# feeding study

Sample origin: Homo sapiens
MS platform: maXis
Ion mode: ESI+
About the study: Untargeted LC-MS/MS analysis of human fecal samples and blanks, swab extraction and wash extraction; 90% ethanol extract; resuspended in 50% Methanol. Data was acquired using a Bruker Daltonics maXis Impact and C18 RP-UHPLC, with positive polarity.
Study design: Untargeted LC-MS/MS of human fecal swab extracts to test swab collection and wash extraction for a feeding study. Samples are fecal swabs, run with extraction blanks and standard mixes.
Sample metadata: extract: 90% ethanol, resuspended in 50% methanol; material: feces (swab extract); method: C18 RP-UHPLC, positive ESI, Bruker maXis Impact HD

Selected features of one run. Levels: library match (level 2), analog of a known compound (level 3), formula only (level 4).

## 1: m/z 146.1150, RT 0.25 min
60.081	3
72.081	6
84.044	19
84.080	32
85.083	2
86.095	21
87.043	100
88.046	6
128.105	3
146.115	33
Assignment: Composition C7H16NO2+; not identified further. Estimated probability 1.00.
Annotated peaks: 72.081 C4H10N+ loss of C3H6O2; 84.044 C4H6NO+ loss of C3H10O; 84.080 C5H10N+ loss of C2H6O2; 86.095 C5H12N+ loss of C2H4O2; 87.043 C4H7O2+ loss of C3H9N; 146.115 C7H16NO2+ precursor

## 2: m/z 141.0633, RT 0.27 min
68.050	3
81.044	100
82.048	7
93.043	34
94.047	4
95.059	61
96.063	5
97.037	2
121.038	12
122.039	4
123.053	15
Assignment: C6H9N2O2+; most likely C6H8N2O2 as [M+H]+. No structure assigned. Estimated probability 0.99.
Candidates for C6H8N2O2 [M+H]+, with the chance of each: imidazole propionate, O=C(O)CCc1c[nH]cn1 36%; 1-hydroxy-3-(1H-imidazol-4-yl)propan-2-one, O=C(CO)Cc1c[nH]cn1 4%; not listed 60%
Annotated peaks: 81.044 C4H5N2+ loss of C2H4O2; 93.043 C5H5N2+ loss of CH4O2; 95.059 C5H7N2+ loss of CH2O2

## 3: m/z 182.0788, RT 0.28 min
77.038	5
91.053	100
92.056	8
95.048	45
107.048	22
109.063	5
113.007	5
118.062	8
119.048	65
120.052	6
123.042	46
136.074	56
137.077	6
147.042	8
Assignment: Best structure, with high confidence: Tyrosine, NC(Cc1ccc(O)cc1)C(=O)O (C9H11NO3, [M+H]+). Class: Carboxylic acids and derivatives. Estimated probability 0.91.
Candidates for C9H11NO3 [M+H]+, with the chance of each: Tyrosine, NC(Cc1ccc(O)cc1)C(=O)O 91%; not listed 9%
Annotated peaks: 77.038 C6H5+ phenyl; 91.053 C7H7+ benzyl/tropylium; 95.048 C6H7O+ from *c1ccc(O)cc1; 107.048 C7H7O+ hydroxybenzyl; 109.063 C7H9O+ from *Cc1ccc(O)cc1; 119.048 C8H7O+ loss of CH5NO2; 136.074 C8H10NO+ tyrosine immonium

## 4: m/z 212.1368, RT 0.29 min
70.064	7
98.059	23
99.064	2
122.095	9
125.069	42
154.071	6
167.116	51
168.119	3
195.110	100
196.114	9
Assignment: Composition C10H18N3O2+; not identified further. Class: Carboxylic acids and derivatives. Estimated probability 0.99.
Candidates, with the chance of each: NCCCC1NC(=O)C2CCCN2C1=O as [M+H]+ 21%; 3,6-bis(prop-2-enyl)piperazine-2,5-dione, C=CCC1NC(=O)C(CC=C)NC1=O as [M+NH4]+ 6%; C=CCC1NC(=O)C2CCCN2C1=O as [M+NH4]+ 5%; O=C1C2CCCN2C(=O)C2CCCN12 as [M+NH4]+ 3%; not listed 65%
Annotated peaks: 70.064 C4H8N+; 98.059 C5H8NO+; 122.095 C8H12N+ loss of C2H6N2O2; 125.069 C6H9N2O+ loss of C4H9NO; 167.116 C9H15N2O+ loss of CH3NO; 195.110 C10H15N2O2+ loss of NH3

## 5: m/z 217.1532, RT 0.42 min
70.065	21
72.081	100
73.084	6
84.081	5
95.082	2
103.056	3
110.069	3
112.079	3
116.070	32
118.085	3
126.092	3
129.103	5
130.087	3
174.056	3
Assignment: C10H21N2O3+; most likely C10H20N2O3 as [M+H]+. No structure assigned. Class: Carboxylic acids and derivatives. Estimated probability 0.96.
Candidates for C10H20N2O3 [M+H]+, with the chance of each: Valylvaline, CC(C)C(N)C(=O)NC(C(=O)O)C(C)C 16%; not listed 84%
Annotated peaks: 70.065 C4H8N+; 72.081 C4H10N+; 84.081 C5H10N+; 116.070 C5H10NO2+; 129.103 C6H13N2O+ loss of C4H8O2

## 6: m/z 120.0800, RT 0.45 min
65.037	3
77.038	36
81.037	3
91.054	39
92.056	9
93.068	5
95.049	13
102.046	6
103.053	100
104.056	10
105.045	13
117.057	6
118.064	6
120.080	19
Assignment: Composition C8H10N+; not identified further. Estimated probability 1.00.
Annotated peaks: 77.038 C6H5+ loss of C2H5N; 91.054 C7H7+ loss of CH3N; 93.068 C7H9+ loss of HCN; 103.053 C8H7+ loss of NH3; 120.080 C8H10N+ precursor

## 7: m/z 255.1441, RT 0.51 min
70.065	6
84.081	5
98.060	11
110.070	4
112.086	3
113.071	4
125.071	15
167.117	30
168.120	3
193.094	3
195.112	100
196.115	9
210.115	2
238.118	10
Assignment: Composition C11H19N4O3+; not identified further. Estimated probability 0.99.
Candidates for C11H18N4O3 [M+H]+, with the chance of each: NC(O)=NCCCC1NC(=O)C2CCCN2C1=O (in silico) 12%; not listed 88%
Annotated peaks: 70.065 C4H8N+; 84.081 C5H10N+; 98.060 C5H8NO+; 125.071 C6H9N2O+; 167.117 C9H15N2O+ loss of C2H4N2O2; 195.112 C10H15N2O2+ loss of CH4N2O; 238.118 C11H16N3O3+ loss of NH3

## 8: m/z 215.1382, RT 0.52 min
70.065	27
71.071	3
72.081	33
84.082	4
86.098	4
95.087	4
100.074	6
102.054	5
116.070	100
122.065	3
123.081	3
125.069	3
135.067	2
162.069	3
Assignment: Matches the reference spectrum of Valylproline. Formula C10H18N2O3, ion [M+H]+, structure CC(C)C(N)C(=O)N1CCCC1C(=O)O. Stereochemistry is not determined.
Annotated peaks: 70.065 C4H8N+ pyrrolinium (proline/pyrrolidine immonium); 72.081 C4H10N+ valine immonium; 84.082 C5H10N+; 86.098 C5H12N+; 116.070 C5H10NO2+ from *N1CCCC1C(=O)O

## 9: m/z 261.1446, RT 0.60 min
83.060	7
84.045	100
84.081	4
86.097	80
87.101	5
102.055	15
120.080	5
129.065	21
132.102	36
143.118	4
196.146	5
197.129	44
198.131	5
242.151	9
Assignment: C11H21N2O5+; most likely C11H20N2O5 as [M+H]+. No structure assigned. Class: Carboxylic acids and derivatives. Estimated probability 0.97.
Candidates for C11H20N2O5 [M+H]+, with the chance of each: glutamylisoleucine, CCC(C)C(NC(=O)C(N)CCC(=O)O)C(=O)O 43%; Glu-Leu, CC(C)CC(NC(=O)C(N)CCC(=O)O)C(=O)O 3%; gamma-Glu-Ile, CCC(C)C(NC(=O)CCC(N)C(=O)O)C(=O)O 3%; not listed 51%
Annotated peaks: 83.060 C4H7N2+; 84.045 C4H6NO+; 84.081 C5H10N+; 86.097 C5H12N+; 102.055 C4H8NO2+; 120.080 C8H10N+; 129.065 C5H9N2O2+; 132.102 C6H14NO2+; 197.129 C10H17N2O2+ loss of CH2O2 + H2O

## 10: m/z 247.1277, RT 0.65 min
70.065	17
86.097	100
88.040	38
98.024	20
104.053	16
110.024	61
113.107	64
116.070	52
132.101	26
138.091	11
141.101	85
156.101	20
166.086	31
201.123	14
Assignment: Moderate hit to aspartylleucine, CC(C)CC(NC(=O)C(N)CC(=O)O)C(=O)O; C10H18N2O5 as [M+H]+. The formula is firmer than the structure.
Annotated peaks: 70.065 C4H8N+; 86.097 C5H12N+; 88.040 C3H6NO2+; 98.024 C4H4NO2+; 110.024 C5H4NO2+; 113.107 C6H13N2+; 116.070 C5H10NO2+; 132.101 C6H14NO2+; 141.101 C7H13N2O+; 156.101 C8H14NO2+ loss of C2H5NO3; 166.086 C9H12NO2+ loss of CH7NO3; 201.123 C9H17N2O3+ loss of CH2O2

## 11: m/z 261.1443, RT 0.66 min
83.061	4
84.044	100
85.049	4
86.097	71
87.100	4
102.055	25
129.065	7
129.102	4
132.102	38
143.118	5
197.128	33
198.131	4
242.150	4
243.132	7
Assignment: C11H21N2O5+; most likely C11H20N2O5 as [M+H]+. No structure assigned. Class: Carboxylic acids and derivatives. Estimated probability 0.99.
Candidates for C11H20N2O5 [M+H]+, with the chance of each: Glu-Leu, CC(C)CC(NC(=O)C(N)CCC(=O)O)C(=O)O 50%; glutamylisoleucine, CCC(C)C(NC(=O)C(N)CCC(=O)O)C(=O)O 4%; not listed 46%
Annotated peaks: 83.061 C4H7N2+; 84.044 C4H6NO+; 86.097 C5H12N+; 102.055 C4H8NO2+; 129.065 C5H9N2O2+; 132.102 C6H14NO2+; 143.118 C7H15N2O+; 197.128 C10H17N2O2+ loss of CH2O2 + H2O; 243.132 C11H19N2O4+ loss of H2O

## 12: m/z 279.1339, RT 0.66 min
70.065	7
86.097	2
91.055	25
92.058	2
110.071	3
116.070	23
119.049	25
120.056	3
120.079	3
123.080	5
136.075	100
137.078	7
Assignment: Formula C14H18N2O4, ion [M+H]+. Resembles tyrosyl-proline (C(=O)(C(N)Cc1ccc(O)cc1)N1CCCC1C(=O)O) but not peak for peak; possibly an isomer.
Annotated peaks: 70.065 C4H8N+; 86.097 C5H12N+; 91.055 C7H7+; 116.070 C5H10NO2+; 119.049 C8H7O+; 120.079 C8H10N+; 136.075 C8H10NO+

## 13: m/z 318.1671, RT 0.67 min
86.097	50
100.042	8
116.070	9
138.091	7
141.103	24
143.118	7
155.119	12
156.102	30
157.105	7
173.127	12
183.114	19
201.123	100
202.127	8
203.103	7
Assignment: C13H24N3O6+; most likely C13H23N3O6 as [M+H]+. No structure assigned. Estimated probability 0.96.
Candidates for C13H23N3O6 [M+H]+, with the chance of each: Asp-Leu-Ala, CC(C)CC(NC(=O)C(N)CC(=O)O)C(=O)NC(C)C(=O)O 8%; Asp-Ile-Ala, CCC(C)C(NC(=O)C(N)CC(=O)O)C(=O)NC(C)C(=O)O 7%; not listed 85%
Annotated peaks: 86.097 C5H12N+; 116.070 C5H10NO2+; 138.091 C8H12NO+; 141.103 C7H13N2O+; 143.118 C7H15N2O+; 155.119 C8H15N2O+; 156.102 C8H14NO2+; 173.127 C8H17N2O2+; 183.114 C9H15N2O2+; 201.123 C9H17N2O3+; 203.103 C8H15N2O4+

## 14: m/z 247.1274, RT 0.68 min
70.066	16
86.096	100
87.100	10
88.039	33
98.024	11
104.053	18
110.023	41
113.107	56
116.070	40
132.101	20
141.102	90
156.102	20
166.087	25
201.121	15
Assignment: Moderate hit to aspartylleucine, CC(C)CC(NC(=O)C(N)CC(=O)O)C(=O)O; C10H18N2O5 as [M+H]+. The formula is firmer than the structure.
Annotated peaks: 70.066 C4H8N+; 86.096 C5H12N+; 88.039 C3H6NO2+; 98.024 C4H4NO2+; 110.023 C5H4NO2+; 113.107 C6H13N2+; 116.070 C5H10NO2+; 132.101 C6H14NO2+; 141.102 C7H13N2O+; 156.102 C8H14NO2+ loss of C2H5NO3; 166.087 C9H12NO2+ loss of CH7NO3; 201.121 C9H17N2O3+ loss of CH2O2

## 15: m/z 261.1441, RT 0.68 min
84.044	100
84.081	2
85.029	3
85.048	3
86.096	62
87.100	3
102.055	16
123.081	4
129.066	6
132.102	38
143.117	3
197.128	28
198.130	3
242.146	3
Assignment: C11H21N2O5+; most likely C11H20N2O5 as [M+H]+. No structure assigned. Class: Carboxylic acids and derivatives. Estimated probability 0.99.
Candidates for C11H20N2O5 [M+H]+, with the chance of each: Glu-Leu, CC(C)CC(NC(=O)C(N)CCC(=O)O)C(=O)O 50%; glutamylisoleucine, CCC(C)C(NC(=O)C(N)CCC(=O)O)C(=O)O 4%; not listed 46%
Annotated peaks: 84.044 C4H6NO+; 86.096 C5H12N+; 102.055 C4H8NO2+; 129.066 C5H9N2O2+; 132.102 C6H14NO2+; 197.128 C10H17N2O2+ loss of CH2O2 + H2O

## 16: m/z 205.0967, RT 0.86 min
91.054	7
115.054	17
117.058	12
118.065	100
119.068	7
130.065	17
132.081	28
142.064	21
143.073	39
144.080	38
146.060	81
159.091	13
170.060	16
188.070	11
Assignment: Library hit: Tryptophan; C11H12N2O2; [M+H]+; NC(Cc1c[nH]c2ccccc12)C(=O)O. Regioisomers cannot be ruled out by MS2. Class: Indoles and derivatives.
Annotated peaks: 91.054 C7H7+; 115.054 C9H7+ loss of C2H6N2O2; 118.065 C8H8N+ from *c1c[nH]c2ccccc12; 130.065 C9H8N+ indolylmethyl (quinolinium); 132.081 C9H10N+ from *Cc1c[nH]c2ccccc12; 142.064 C10H8N+ loss of CH5NO2; 144.080 C10H10N+ loss of CH3NO2; 146.060 C9H8NO+ loss of C2H5NO; 159.091 C10H11N2+ tryptophan immonium; 170.060 C11H8NO+ loss of H2O + NH3; 188.070 C11H10NO2+ loss of NH3

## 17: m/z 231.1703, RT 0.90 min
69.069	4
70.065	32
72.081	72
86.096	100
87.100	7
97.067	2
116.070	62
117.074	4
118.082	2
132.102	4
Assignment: C11H23N2O3+; most likely C11H22N2O3 as [M+H]+. No structure assigned. Estimated probability 0.98.
Annotated peaks: 69.069 C5H9+; 70.065 C4H8N+; 72.081 C4H10N+; 86.096 C5H12N+; 116.070 C5H10NO2+

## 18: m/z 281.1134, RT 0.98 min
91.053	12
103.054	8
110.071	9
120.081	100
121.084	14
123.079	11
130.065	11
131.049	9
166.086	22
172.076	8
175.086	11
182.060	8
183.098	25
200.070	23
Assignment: [M+H]+ of C13H16N2O5. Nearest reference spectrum Asp-Phe, NC(CC(=O)O)C(=O)NC(Cc1ccccc1)C(=O)O; the fit is partial, so an isomer is as likely.
Annotated peaks: 91.053 C7H7+; 103.054 C8H7+; 120.081 C8H10N+; 130.065 C9H8N+; 131.049 C9H7O+; 166.086 C9H12NO2+; 172.076 C11H10NO+; 175.086 C10H11N2O+; 182.060 C12H8NO+ loss of CH9NO4; 200.070 C12H10NO2+ loss of CH7NO3

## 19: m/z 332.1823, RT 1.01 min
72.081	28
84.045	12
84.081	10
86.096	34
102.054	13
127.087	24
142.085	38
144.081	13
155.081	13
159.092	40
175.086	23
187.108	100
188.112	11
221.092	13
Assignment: C14H26N3O6+; most likely C14H25N3O6 as [M+H]+. No structure assigned. Estimated probability 0.92.
Candidates for C14H25N3O6 [M+H]+, with the chance of each: Glu-Ala-Ile, CCC(C)C(NC(=O)C(C)NC(=O)C(N)CCC(=O)O)C(=O)O 8%; Glu-Ala-Leu, CC(C)CC(NC(=O)C(C)NC(=O)C(N)CCC(=O)O)C(=O)O 3%; not listed 89%
Annotated peaks: 72.081 C4H10N+; 84.045 C4H6NO+; 84.081 C5H10N+; 86.096 C5H12N+; 102.054 C4H8NO2+; 127.087 C6H11N2O+; 142.085 C7H12NO2+; 144.081 C10H10N+; 155.081 C7H11N2O2+; 159.092 C10H11N2+; 175.086 C10H11N2O+; 187.108 C8H15N2O3+; 221.092 C11H13N2O3+

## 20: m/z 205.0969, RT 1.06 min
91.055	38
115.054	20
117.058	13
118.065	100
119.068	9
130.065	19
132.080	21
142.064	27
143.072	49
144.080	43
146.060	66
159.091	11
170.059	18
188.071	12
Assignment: [M+H]+, C11H12N2O2, NC(Cc1c[nH]c2ccccc12)C(=O)O, Tryptophan [level 2]. Belongs to Indoles and derivatives.
Annotated peaks: 91.055 C7H7+; 115.054 C9H7+ loss of C2H6N2O2; 118.065 C8H8N+ from *c1c[nH]c2ccccc12; 130.065 C9H8N+ indolylmethyl (quinolinium); 132.080 C9H10N+ from *Cc1c[nH]c2ccccc12; 142.064 C10H8N+ loss of CH5NO2; 144.080 C10H10N+ loss of CH3NO2; 146.060 C9H8NO+ loss of C2H5NO; 159.091 C10H11N2+ tryptophan immonium; 170.059 C11H8NO+ loss of H2O + NH3; 188.071 C11H10NO2+ loss of NH3

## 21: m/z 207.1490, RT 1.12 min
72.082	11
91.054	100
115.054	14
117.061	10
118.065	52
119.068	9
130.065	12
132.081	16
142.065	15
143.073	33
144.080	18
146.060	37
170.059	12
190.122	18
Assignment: C12H19N2O+; most likely C12H18N2O as [M+H]+. No structure assigned. Estimated probability 0.98.
Annotated peaks: 72.082 C4H10N+; 91.054 C7H7+; 115.054 C9H7+ loss of C3H12N2O; 118.065 C8H8N+ loss of C4H11NO; 130.065 C9H8N+ loss of C3H11NO; 132.081 C9H10N+ loss of C3H9NO; 144.080 C10H10N+ loss of C2H9NO; 190.122 C12H16NO+ loss of NH3

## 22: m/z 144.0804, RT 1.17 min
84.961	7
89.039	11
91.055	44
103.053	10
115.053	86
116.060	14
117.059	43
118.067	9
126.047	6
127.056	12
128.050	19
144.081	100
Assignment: Composition C10H10N+; not identified further. Class: Indoles and derivatives. Estimated probability 1.00.
Annotated peaks: 89.039 C7H5+ loss of C3H5N; 91.055 C7H7+ loss of C3H3N; 103.053 C8H7+ loss of C2H3N; 115.053 C9H7+ loss of CH3N; 128.050 C9H6N+ loss of CH4; 144.081 C10H10N+ precursor

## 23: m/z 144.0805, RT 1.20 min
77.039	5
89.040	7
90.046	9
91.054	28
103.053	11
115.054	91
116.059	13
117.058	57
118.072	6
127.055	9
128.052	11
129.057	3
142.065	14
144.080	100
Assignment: Composition C10H10N+; not identified further. Class: Indoles and derivatives. Estimated probability 1.00.
Annotated peaks: 77.039 C6H5+ loss of C4H5N; 89.040 C7H5+ loss of C3H5N; 91.054 C7H7+ loss of C3H3N; 103.053 C8H7+ loss of C2H3N; 115.054 C9H7+ loss of CH3N; 127.055 C10H7+ loss of NH3; 144.080 C10H10N+ precursor

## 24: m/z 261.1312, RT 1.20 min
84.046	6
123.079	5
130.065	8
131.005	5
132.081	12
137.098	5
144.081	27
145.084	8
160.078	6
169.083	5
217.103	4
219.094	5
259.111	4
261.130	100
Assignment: Unknown.

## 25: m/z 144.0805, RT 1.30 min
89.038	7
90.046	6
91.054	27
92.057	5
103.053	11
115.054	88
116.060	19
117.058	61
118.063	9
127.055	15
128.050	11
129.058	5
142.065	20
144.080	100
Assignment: Composition C10H10N+; not identified further. Class: Indoles and derivatives. Estimated probability 1.00.
Annotated peaks: 89.038 C7H5+ loss of C3H5N; 91.054 C7H7+ loss of C3H3N; 103.053 C8H7+ loss of C2H3N; 115.054 C9H7+ loss of CH3N; 127.055 C10H7+ loss of NH3; 128.050 C9H6N+ loss of CH4; 144.080 C10H10N+ precursor

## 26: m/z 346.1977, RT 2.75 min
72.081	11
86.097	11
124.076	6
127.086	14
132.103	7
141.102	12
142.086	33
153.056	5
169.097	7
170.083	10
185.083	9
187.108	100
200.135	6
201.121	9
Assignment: C15H28N3O6+; most likely C15H27N3O6 as [M+H]+. No structure assigned. Class: Polypeptides. Estimated probability 0.95.
Candidates for C15H27N3O6 [M+H]+, with the chance of each: Asp-Val-Leu, CC(C)CC(NC(=O)C(NC(=O)C(N)CC(=O)O)C(C)C)C(=O)O 17%; Asp-Val-Ile, CCC(C)C(NC(=O)C(NC(=O)C(N)CC(=O)O)C(C)C)C(=O)O 8%; not listed 75%
Annotated peaks: 72.081 C4H10N+; 86.097 C5H12N+; 124.076 C7H10NO+; 127.086 C6H11N2O+; 132.103 C6H14NO2+; 141.102 C7H13N2O+; 142.086 C7H12NO2+; 153.056 C8H9O3+; 169.097 C8H13N2O2+; 187.108 C8H15N2O3+; 201.121 C9H17N2O3+

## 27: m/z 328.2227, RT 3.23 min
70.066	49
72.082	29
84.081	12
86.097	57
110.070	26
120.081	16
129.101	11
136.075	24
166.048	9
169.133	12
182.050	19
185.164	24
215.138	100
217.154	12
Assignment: C16H30N3O4+; most likely C16H29N3O4 as [M+H]+. No structure assigned. Estimated probability 0.97.
Candidates for C16H29N3O4 [M+H]+, with the chance of each: Ile-Pro-Val, CCC(C)C(N)C(=O)N1CCCC1C(=O)NC(C(=O)O)C(C)C 6%; Leu-Val-Pro, CC(C)CC(N)C(=O)NC(C(=O)N1CCCC1C(=O)O)C(C)C 4%; not listed 90%
Annotated peaks: 70.066 C4H8N+; 72.082 C4H10N+; 84.081 C5H10N+; 86.097 C5H12N+; 110.070 C5H8N3+; 120.081 C8H10N+; 129.101 C6H13N2O+; 136.075 C8H10NO+; 166.048 C8H8NO3+; 169.133 C9H17N2O+; 185.164 C10H21N2O+; 215.138 C10H19N2O3+; 217.154 C10H21N2O3+

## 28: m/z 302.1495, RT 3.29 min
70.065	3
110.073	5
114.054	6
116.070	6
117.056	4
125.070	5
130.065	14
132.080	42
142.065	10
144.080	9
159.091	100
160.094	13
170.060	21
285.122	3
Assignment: Tentative: trp-pro (C16H19N3O3, [M+H]+), c1[nH]c2ccccc2c1CC(N)C(=O)N1CCCC1C(=O)O, or a close isomer.
Annotated peaks: 132.080 C9H10N+; 144.080 C10H10N+; 159.091 C10H11N2+; 170.060 C11H8NO+; 285.122 C16H17N2O3+ loss of NH3

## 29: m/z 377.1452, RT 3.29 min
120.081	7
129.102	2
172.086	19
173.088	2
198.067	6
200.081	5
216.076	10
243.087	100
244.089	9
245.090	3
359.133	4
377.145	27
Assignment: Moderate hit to Riboflavin, Cc1cc2nc3c(=O)[nH]c(=O)nc-3n(CC(O)C(O)C(O)CO)c2cc1C; C17H20N4O6 as [M+H]+. The formula is firmer than the structure. Belongs to Organoheterocyclic compounds > Pteridines and derivatives.
Annotated peaks: 172.086 C10H10N3+; 198.067 C11H8N3O+; 200.081 C11H10N3O+; 359.133 C17H19N4O5+ loss of H2O; 377.145 C17H21N4O6+ precursor

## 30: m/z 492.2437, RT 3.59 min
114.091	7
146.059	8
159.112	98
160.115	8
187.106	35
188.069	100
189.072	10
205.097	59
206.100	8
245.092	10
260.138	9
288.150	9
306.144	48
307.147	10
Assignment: C23H34N5O7+; most likely C23H33N5O7 as [M+H]+. No structure assigned. Estimated probability 0.98.
Candidates for C23H33N5O7 [M+H]+, with the chance of each: CC(C)C(NC(=O)C(N)CO)C(=O)NC(C(=O)NC(Cc1c[nH]c2ccccc12)C(=O)O)C(C)O (in silico) 21%; not listed 79%
Annotated peaks: 114.091 C6H12NO+; 146.059 C9H8NO+; 159.112 C7H15N2O2+; 187.106 C8H15N2O3+; 188.069 C11H10NO2+; 205.097 C11H13N2O2+; 245.092 C13H13N2O3+; 260.138 C14H18N3O2+; 288.150 C7H22N5O7+; 306.144 C15H20N3O4+
